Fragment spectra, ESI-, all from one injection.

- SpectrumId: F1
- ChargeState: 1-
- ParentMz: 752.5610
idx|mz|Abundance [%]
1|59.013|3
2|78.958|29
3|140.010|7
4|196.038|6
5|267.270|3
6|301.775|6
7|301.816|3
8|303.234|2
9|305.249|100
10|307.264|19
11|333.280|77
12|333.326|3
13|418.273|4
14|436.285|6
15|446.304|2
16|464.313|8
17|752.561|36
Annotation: Ion C43H79NO7P-, likely [M-H]- of C43H80NO7P; structure open. Likely class: Glycerophospholipids. Confidence 0.94. Retention 6.7 min. CE 40.
Peak assignments: 752.561 C43H79NO7P- (precursor); 464.313 C23H47NO6P-; 333.280 C22H37O2-; 307.264 C20H35O2-; 305.249 C20H33O2-; 196.038 C5H11NO5P-

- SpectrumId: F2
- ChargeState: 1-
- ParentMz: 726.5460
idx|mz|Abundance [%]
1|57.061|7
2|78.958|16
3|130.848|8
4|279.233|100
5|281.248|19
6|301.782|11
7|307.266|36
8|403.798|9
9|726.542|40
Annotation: [M-H]- of PE O-36:3, C41H78NO7P. Confidence 0.95. Retention 6.7 min. CE 40.
Peak assignments: 726.542 C41H77NO7P- (precursor); 281.248 C18H33O2-; 279.233 C18H31O2-; 78.958 O3P-

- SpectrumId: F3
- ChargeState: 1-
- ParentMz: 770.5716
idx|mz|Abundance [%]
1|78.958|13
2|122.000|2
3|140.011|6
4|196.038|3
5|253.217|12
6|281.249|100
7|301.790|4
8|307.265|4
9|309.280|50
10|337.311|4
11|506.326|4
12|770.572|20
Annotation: [M-H]- of PE 18:1_20:1, C43H82NO8P (rule-based lipid annotation). Chain lengths come from the fragments; sn-positions and double-bond positions are open. Retention 6.8 min. CE 40.
Peak assignments: 770.572 C43H81NO8P- (precursor); 309.280 C20H37O2-; 307.265 C20H35O2-; 281.249 C18H33O2-; 253.217 C16H29O2-; 140.011 C2H7NO4P-

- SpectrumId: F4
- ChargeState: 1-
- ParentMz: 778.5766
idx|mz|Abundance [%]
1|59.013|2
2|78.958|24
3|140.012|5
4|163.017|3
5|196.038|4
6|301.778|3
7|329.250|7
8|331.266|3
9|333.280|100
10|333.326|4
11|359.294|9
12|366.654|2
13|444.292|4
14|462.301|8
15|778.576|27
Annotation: Ion C45H81NO7P-, likely [M-H]- of C45H82NO7P; structure open. Likely class: Glycerophospholipids. Confidence 0.98. Retention 6.8 min. CE 40.
Peak assignments: 778.576 C45H81NO7P- (precursor); 359.294 C24H39O2-; 333.280 C22H37O2-; 140.012 C2H7NO4P-

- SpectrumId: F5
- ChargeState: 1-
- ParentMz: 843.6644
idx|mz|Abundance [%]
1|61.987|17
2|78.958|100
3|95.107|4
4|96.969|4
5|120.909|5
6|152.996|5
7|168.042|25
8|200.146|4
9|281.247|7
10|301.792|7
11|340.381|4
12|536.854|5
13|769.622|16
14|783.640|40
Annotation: sphingomyelin; SM 41:2;O2; C46H91N2O6P; [M+HCOO]-. Retention 6.7 min. CE 40.
Peak assignments: 783.640 C45H88N2O6P-; 769.622 C44H86N2O6P-; 168.042 C4H11NO4P-; 152.996 C3H6O5P-; 96.969 H2O4P-

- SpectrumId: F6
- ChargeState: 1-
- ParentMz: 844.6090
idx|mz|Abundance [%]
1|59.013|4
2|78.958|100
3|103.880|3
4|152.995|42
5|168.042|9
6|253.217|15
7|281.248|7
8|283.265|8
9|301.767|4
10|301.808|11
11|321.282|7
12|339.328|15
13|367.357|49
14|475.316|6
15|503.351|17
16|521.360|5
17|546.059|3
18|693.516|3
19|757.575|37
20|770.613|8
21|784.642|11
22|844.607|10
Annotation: phosphatidylserine; PS 40:1; C46H88NO10P; [M-H]-. Only the total of carbons and double bonds is known. Retention 6.7 min. CE 40.
Peak assignments: 844.607 C46H87NO10P- (precursor); 757.575 C43H82O8P-; 521.360 C27H54O7P-; 503.351 C27H52O6P-; 367.357 C24H47O2-; 281.248 C18H33O2-; 253.217 C16H29O2-; 168.042 C4H11NO4P-; 152.995 C3H6O5P-

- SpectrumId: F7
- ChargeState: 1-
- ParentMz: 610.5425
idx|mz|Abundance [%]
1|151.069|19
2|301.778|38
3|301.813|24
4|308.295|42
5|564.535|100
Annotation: The ion is C37H72NO5-. Likely class: Sphingolipids. Confidence 0.98. Retention 6.7 min. CE 40.
Peak assignments: 564.535 C36H70NO3-; 308.295 C20H38NO-

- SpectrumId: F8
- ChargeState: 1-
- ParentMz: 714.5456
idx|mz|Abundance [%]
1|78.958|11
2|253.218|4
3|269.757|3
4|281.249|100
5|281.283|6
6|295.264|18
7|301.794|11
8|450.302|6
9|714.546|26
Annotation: Ion C40H77NO7P-, likely [M-H]- of C40H78NO7P; structure open. Likely class: Glycerophospholipids. Confidence 0.98. Retention 6.6 min. CE 40.
Peak assignments: 714.546 C40H77NO7P- (precursor); 295.264 C19H35O2-; 281.249 C18H33O2-; 78.958 O3P-

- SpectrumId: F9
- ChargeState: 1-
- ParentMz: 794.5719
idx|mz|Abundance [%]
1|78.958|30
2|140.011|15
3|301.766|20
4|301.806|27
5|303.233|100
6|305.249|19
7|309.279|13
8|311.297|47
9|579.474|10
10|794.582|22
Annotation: Lipid: PE 20:0_20:4 (C45H82NO8P, [M-H]-). Retention 6.7 min. CE 40.
Peak assignments: 579.474 C32H68O6P-; 309.279 C20H37O2-; 305.249 C20H33O2-; 303.233 C20H31O2-; 140.011 C2H7NO4P-

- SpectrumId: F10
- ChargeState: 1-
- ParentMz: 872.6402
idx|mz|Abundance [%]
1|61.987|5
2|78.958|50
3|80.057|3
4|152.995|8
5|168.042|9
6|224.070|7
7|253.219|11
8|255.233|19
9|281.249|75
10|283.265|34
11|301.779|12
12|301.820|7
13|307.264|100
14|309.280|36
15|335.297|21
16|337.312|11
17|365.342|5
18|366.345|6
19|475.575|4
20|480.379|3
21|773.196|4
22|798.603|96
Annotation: phosphatidylcholine; PC 38:2; C46H88NO8P; [M+CH3COO]-. Only the total of carbons and double bonds is known. Retention 6.7 min. CE 40.
Peak assignments: 798.603 C45H85NO8P-; 365.342 C24H45O2-; 309.280 C20H37O2-; 307.264 C20H35O2-; 283.265 C18H35O2-; 281.249 C18H33O2-; 255.233 C16H31O2-; 168.042 C4H11NO4P-; 152.995 C3H6O5P-

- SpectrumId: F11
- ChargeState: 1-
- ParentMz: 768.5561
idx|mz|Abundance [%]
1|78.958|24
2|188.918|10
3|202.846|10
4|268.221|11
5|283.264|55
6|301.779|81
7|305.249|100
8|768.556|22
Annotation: Ion C43H79NO8P-, likely [M-H]- of C43H80NO8P; structure open. Likely class: Glycerophospholipids. Confidence 0.99. Retention 6.7 min. CE 40.
Peak assignments: 768.556 C43H79NO8P- (precursor); 305.249 C20H33O2-; 283.264 C18H35O2-; 78.958 O3P-

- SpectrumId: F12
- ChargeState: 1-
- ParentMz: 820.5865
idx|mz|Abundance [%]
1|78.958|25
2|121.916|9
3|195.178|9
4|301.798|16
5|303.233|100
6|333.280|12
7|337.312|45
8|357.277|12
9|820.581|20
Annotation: Ion C47H83NO8P-, likely [M-H]- of C47H84NO8P; structure open. Likely class: Glycerophospholipids. Confidence 0.96. Retention 6.7 min. CE 40.
Peak assignments: 820.581 C47H83NO8P- (precursor); 333.280 C22H37O2-; 303.233 C20H31O2-

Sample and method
Source: Homo sapiens
MS platform: Thermo Q Exactive HF hybrid Orbitrap
Preparation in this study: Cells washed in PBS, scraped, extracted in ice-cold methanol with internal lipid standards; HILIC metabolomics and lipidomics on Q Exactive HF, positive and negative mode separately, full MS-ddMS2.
Treatment: mock infection (DMEM only)
Time: 4 days
Strain: A549
Material: A549 cells
Project: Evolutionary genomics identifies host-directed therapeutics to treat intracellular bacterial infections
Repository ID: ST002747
